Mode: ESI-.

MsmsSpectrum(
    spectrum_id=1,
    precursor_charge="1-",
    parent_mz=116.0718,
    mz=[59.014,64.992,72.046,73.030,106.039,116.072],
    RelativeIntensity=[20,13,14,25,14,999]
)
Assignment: The ion is C5H10NO2-. RT = 682 s CE 40.
Annotated peaks: 59.014 C2H3O2- (loss of C3H7N); 72.046 C3H6NO- (loss of C2H4O); 73.030 C3H5O2- (loss of C2H5N); 116.072 precursor

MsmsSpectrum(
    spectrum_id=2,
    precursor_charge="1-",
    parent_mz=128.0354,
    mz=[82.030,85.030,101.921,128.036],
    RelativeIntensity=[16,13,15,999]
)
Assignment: The ion is C5H6NO3-. RT = 684 s CE 40.
Annotated peaks: 82.030 C4H4NO- (loss of CH2O2); 85.030 C4H5O2- (loss of HNCO); 128.036 precursor

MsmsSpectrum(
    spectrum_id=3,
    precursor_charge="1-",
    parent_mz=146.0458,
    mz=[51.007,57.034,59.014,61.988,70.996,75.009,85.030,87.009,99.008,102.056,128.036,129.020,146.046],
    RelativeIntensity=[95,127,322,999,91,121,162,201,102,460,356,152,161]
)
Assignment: The ion is C5H8NO4-. Likely class: Carboxylic acids and derivatives. RT = 685 s CE 40.
Annotated peaks: 57.034 C3H5O- (loss of C2H3NO3); 59.014 C2H3O2- (loss of C3H5NO2); 75.009 C2H3O3- (loss of C3H5NO); 85.030 C4H5O2- (loss of CH3NO2); 87.009 C3H3O3- (loss of C2H5NO); 99.008 C4H3O3- (loss of CH5NO); 102.056 C4H8NO2- (loss of CO2); 128.036 C5H6NO3- (loss of H2O); 129.020 C5H5O4- (loss of NH3); 146.046 precursor

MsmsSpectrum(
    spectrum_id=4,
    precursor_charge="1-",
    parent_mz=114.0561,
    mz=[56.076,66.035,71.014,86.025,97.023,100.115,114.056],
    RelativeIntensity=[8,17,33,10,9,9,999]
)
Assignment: The ion is C5H8NO2-. Likely class: Carboxylic acids and derivatives. RT = 687 s CE 40.
Annotated peaks: 66.035 C4H4N- (loss of CH4O2); 71.014 C3H3O2- (loss of C2H5N); 86.025 C3H4NO2- (loss of C2H4); 114.056 precursor

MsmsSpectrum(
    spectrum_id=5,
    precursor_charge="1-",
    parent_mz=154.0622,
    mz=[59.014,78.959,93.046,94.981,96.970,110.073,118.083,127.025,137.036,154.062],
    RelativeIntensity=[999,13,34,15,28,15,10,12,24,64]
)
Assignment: The ion is C6H8N3O2-. Likely class: Carboxylic acids and derivatives. RT = 688 s CE 40.
Annotated peaks: 59.014 C2H3O2- (loss of C4H5N3); 154.062 precursor

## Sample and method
Organism or sample type: Mus musculus
Instrument: Thermo Q Exactive Orbitrap
Genotype: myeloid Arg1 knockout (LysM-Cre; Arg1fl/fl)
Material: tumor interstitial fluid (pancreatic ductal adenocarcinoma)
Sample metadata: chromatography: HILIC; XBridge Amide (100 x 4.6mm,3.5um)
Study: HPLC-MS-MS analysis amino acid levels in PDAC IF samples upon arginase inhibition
